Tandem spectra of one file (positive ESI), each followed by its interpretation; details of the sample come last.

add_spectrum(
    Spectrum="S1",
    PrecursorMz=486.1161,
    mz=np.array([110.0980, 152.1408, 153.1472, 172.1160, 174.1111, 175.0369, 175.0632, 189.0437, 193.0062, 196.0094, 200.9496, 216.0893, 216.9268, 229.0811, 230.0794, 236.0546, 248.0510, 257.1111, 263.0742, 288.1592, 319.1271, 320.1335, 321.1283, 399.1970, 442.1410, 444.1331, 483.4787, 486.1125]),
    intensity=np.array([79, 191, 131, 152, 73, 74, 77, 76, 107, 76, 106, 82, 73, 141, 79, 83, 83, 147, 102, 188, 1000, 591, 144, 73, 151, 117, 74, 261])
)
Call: No confident match or formula. Elutes at 12.5 min.

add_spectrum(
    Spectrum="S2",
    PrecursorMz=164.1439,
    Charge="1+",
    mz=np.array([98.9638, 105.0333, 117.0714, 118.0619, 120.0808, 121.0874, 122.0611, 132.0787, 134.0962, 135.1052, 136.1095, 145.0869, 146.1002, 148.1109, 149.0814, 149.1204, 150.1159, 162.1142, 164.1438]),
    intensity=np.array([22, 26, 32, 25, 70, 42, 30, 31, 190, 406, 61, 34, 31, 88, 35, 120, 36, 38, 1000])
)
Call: Ion C11H18N+, likely [M+H]+ of C11H17N; structure open. (p = 0.95). Elutes at 13.2 min.
Peak assignments: 164.1438: precursor; 148.1109: C10H14N+ (CH4 lost); 134.0962: C9H12N+ (C2H6 lost); 120.0808: C8H10N+ (C3H8 lost)

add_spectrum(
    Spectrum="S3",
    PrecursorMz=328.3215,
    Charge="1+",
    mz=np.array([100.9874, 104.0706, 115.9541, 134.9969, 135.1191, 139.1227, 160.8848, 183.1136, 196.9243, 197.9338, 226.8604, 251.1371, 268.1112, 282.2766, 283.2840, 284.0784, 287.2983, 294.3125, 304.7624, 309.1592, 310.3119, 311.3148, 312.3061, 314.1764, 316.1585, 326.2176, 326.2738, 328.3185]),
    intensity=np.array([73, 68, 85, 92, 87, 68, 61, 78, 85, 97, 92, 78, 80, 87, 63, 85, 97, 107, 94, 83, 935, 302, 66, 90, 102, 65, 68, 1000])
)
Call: Composition C20H42NO2+; not identified further. (p = 0.91). Elutes at 9.3 min.
Ranked candidates for C20H41NO2 [M+H]+: N,N-Dimethylsphingosine, CCCCCCCCCCCCCC=CC(O)C(CO)N(C)C, p=0.09; 6-(tetradecylamino)hexanoic acid, CCCCCCCCCCCCCCNCCCCCC(=O)O, p=0.04; something else, p=0.87
Peak assignments: 328.3185: precursor; 310.3119: C20H40NO+ (H2O lost); 282.2766: C18H36NO+ (C2H6O lost); 104.0706: C4H10NO2+

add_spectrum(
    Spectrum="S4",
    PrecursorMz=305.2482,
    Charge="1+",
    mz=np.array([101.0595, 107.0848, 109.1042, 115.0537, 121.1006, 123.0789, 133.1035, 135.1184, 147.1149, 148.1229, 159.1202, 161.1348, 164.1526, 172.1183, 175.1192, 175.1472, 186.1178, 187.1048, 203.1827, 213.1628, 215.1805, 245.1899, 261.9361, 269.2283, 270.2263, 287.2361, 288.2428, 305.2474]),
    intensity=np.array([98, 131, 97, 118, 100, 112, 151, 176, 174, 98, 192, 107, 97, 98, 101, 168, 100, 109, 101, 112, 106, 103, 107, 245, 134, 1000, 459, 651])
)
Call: Composition C20H33O2+; not identified further. (p = 1.00). Elutes at 10.0 min.
Ranked candidates for C20H32O2 [M+H]+: mestanolone, CC12CCC(=O)CC1CCC1C2CCC2(C)C1CCC2(C)O, p=0.09; Drostanolone, CC1CC2(C)C(CCC3C4CCC(O)C4(C)CCC32)CC1=O, p=0.04; something else, p=0.87
Peak assignments: 305.2474: precursor; 287.2361: C20H31O+ (H2O lost); 269.2283: C20H29+ (2 H2O lost); 245.1899: C17H25O+ (C3H8O lost); 215.1805: C16H23+ (C4H10O2 lost); 175.1472: C13H19+; 147.1149: C11H15+; 135.1184: C10H15+; 123.0789: C8H11O+; 121.1006: C9H13+; 115.0537: C9H7+; 107.0848: C8H11+; 101.0595: C5H9O2+

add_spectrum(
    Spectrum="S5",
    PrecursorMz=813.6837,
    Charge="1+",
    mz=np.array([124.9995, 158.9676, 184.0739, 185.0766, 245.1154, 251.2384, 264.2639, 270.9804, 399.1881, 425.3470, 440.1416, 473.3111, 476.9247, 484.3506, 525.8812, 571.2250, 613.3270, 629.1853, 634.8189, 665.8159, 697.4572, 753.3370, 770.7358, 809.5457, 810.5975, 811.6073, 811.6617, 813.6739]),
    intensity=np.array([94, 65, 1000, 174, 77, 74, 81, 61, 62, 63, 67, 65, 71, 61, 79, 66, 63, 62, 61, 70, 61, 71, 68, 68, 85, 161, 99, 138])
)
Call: Fragments are those of a sphingomyelin. Mass fits SM 42:2;O2, C47H93N2O6P, as [M+H]+. Elutes at 11.5 min.
Peak assignments: 813.6739: precursor; 484.3506: C27H51NO4P+; 473.3111: C24H46N2O5P+; 251.2384: C17H31O+

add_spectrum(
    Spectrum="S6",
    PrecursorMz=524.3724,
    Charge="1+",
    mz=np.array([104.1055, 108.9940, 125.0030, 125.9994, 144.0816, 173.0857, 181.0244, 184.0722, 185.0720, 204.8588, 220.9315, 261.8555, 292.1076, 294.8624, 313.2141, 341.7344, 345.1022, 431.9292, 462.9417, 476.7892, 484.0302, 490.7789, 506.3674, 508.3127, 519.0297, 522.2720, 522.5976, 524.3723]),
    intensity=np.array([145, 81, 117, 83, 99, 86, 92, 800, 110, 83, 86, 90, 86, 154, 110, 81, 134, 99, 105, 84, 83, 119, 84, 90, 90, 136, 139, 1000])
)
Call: lysophosphatidylcholine; LPC 18:0; C26H54NO7P; [M+H]+. Elutes at 10.1 min.
Peak assignments: 524.3723: precursor; 313.2141: C14H34O5P+; 184.0722: C5H15NO4P+; 181.0244: C5H10O5P+; 144.0816: C10H10N+; 104.1055: C5H14NO+

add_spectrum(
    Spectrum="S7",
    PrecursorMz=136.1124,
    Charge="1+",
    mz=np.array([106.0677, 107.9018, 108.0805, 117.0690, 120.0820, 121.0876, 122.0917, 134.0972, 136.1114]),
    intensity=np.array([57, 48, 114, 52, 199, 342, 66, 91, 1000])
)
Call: Composition C9H14N+; not identified further. (p = 0.92). Elutes at 9.5 min.
Peak assignments: 136.1114: precursor; 120.0820: C8H10N+ (CH4 lost); 108.0805: C7H10N+ (C2H4 lost)

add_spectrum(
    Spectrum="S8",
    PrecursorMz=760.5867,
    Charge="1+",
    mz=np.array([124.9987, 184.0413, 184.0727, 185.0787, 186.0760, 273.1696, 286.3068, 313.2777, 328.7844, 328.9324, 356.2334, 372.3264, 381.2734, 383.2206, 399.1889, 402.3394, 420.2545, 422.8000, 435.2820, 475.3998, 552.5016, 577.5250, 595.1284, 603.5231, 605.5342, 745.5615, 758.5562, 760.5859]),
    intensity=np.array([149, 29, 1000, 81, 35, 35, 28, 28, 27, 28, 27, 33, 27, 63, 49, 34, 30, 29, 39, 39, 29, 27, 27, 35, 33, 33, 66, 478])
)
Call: Level 3: PC 34:1 | C42H82NO8P | [M+H]+. Elutes at 12.1 min.
Peak assignments: 760.5859: precursor; 184.0727: C5H15NO4P+; 124.9987: C2H6O4P+

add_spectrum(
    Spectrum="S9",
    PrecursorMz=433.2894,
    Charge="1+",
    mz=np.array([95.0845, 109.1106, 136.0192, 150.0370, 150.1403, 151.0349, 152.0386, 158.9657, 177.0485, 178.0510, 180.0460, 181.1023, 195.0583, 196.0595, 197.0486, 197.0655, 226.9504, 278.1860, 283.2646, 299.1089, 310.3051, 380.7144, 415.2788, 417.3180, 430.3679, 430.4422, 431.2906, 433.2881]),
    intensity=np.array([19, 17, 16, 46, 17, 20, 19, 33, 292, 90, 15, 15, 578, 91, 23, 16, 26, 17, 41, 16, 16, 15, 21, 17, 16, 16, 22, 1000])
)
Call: Ion C25H41N2O2S+, likely [M+H]+ of C25H40N2O2S; structure open. Likely class: Benzothiazoles. (p = 0.96). Elutes at 13.3 min.
Ranked candidates for C25H40N2O2S [M+H]+: CCCCCCCCCCCCCCCC(=O)OCCNc1nc2ccccc2s1 (in silico), p=0.12; something else, p=0.88
Peak assignments: 433.2881: precursor; 283.2646: C18H35O2+; 195.0583: C9H11N2OS+; 177.0485: C9H9N2S+; 150.0370: C8H8NS+

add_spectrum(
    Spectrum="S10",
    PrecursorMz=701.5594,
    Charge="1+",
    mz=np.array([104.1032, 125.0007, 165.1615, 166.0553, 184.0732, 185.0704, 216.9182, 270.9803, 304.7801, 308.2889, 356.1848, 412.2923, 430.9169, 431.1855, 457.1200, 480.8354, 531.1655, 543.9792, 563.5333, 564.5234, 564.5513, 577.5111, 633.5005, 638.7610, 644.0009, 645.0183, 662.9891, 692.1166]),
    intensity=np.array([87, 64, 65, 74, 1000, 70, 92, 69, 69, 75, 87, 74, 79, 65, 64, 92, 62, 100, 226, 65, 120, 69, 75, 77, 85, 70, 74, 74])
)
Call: [M+H]+ of SM 34:2;O2, C39H77N2O6P (rule-based lipid annotation). Elutes at 11.0 min.
Peak assignments: 165.1615: C12H21+; 125.0007: C2H6O4P+

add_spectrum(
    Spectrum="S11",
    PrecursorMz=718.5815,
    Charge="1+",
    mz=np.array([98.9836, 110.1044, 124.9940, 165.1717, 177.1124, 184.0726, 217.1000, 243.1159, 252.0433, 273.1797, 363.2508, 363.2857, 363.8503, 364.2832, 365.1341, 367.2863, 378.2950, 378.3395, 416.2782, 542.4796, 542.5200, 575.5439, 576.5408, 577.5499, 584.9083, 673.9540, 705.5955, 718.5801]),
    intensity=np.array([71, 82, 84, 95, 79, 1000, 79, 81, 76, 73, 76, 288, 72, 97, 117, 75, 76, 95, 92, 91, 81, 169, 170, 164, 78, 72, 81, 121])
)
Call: [M+H]+ of PC O-32:1, C40H80NO7P (rule-based lipid annotation). Elutes at 12.8 min.
Peak assignments: 718.5801: precursor; 576.5408: C34H75NO3P+; 575.5439: C38H71O3+; 416.2782: C18H43NO7P+; 364.2832: C22H38NO3+; 363.2857: C23H39O3+; 363.2508: C22H35O4+; 184.0726: C5H15NO4P+; 98.9836: H4O4P+

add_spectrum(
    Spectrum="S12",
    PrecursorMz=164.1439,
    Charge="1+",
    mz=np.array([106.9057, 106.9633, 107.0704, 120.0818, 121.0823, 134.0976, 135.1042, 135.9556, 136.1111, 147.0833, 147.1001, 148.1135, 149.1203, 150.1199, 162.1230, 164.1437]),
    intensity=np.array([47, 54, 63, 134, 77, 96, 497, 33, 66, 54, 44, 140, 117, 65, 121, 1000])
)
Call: Ion C11H18N+, likely [M+H]+ of C11H17N; structure open. Likely class: Pyridines and derivatives. (p = 0.95). Elutes at 12.7 min.
Peak assignments: 164.1437: precursor; 148.1135: C10H14N+ (CH4 lost); 136.1111: C9H14N+ (C2H4 lost); 134.0976: C9H12N+ (C2H6 lost); 120.0818: C8H10N+ (C3H8 lost)

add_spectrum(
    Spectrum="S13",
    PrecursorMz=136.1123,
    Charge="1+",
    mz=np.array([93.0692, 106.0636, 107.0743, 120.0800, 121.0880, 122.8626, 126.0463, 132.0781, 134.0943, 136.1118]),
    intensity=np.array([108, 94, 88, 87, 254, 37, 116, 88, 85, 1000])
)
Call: Composition C9H14N+; not identified further. (p = 0.97). Elutes at 10.6 min.
Peak assignments: 136.1118: precursor; 120.0800: C8H10N+ (CH4 lost); 106.0636: C7H8N+ (C2H6 lost); 93.0692: C7H9+ (C2H5N lost)

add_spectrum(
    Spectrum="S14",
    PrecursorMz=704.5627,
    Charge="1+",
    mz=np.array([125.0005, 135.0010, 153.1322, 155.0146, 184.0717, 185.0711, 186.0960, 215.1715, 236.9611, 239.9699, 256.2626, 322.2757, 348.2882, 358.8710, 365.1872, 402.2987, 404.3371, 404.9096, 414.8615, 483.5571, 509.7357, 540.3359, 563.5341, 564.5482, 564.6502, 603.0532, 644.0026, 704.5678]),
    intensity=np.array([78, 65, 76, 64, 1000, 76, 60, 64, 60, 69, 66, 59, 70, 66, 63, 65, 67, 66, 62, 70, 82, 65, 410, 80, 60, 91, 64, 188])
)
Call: Level 3: PC O-31:1 | C39H78NO7P | [M+H]+. Elutes at 10.7 min.
Peak assignments: 348.2882: C22H38NO2+; 322.2757: C20H36NO2+; 256.2626: C16H34NO+; 184.0717: C5H15NO4P+; 125.0005: C2H6O4P+

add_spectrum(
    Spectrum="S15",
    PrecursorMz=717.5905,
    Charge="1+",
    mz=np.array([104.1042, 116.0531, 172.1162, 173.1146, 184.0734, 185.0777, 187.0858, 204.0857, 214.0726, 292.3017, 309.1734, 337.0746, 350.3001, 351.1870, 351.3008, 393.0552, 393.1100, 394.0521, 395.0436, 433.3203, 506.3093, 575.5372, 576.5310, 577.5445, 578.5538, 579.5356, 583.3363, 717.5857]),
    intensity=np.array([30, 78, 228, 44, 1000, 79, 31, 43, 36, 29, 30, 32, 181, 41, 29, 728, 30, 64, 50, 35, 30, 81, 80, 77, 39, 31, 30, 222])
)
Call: SM 35:1;O2, C40H81N2O6P, [M+H]+; sphingomyelin by its class-specific fragments. Elutes at 12.0 min.

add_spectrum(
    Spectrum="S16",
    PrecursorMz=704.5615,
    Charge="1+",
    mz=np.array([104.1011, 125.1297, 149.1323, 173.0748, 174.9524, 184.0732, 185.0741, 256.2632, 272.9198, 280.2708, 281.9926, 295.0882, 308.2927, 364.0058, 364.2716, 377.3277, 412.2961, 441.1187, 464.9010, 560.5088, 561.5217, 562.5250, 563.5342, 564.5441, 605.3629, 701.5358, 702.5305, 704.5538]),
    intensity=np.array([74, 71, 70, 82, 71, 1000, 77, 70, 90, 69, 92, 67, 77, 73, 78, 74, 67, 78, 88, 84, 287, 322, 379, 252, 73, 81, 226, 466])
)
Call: Lipid: PC O-31:1 (C39H78NO7P, [M+H]+). Elutes at 12.5 min.
Peak assignments: 704.5538: precursor; 561.5217: C37H69O3+; 308.2927: C20H38NO+; 256.2632: C16H34NO+; 149.1323: C11H17+

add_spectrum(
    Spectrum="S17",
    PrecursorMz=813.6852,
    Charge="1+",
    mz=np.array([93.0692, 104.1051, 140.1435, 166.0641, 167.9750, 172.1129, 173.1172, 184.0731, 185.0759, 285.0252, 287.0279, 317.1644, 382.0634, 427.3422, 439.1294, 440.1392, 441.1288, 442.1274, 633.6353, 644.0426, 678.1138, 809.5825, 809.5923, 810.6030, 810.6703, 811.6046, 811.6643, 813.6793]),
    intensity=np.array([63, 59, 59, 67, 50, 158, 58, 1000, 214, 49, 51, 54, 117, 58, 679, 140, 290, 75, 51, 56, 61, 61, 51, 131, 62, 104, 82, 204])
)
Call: Level 3: SM 42:2;O2 | C47H93N2O6P | [M+H]+. Elutes at 12.4 min.
Peak assignments: 813.6793: precursor; 172.1129: C12H14N+; 140.1435: C9H18N+; 104.1051: C5H14NO+; 93.0692: C7H9+

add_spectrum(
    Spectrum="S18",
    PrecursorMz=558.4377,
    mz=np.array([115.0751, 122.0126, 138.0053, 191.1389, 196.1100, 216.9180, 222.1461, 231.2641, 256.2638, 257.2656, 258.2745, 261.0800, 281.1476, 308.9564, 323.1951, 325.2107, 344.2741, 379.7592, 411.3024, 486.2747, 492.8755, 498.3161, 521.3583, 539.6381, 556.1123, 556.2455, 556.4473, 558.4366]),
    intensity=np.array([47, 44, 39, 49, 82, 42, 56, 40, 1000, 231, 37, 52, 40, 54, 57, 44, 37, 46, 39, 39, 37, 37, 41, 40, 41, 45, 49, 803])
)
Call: No annotation. Elutes at 12.2 min.

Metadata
Source: Actinomyces sp. XH001
MS platform: maXis
Preparation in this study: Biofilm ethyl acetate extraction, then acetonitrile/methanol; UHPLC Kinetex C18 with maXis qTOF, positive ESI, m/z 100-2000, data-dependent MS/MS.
Material: biofilm extract
Title: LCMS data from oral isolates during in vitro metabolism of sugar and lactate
Tags: oral bacteria
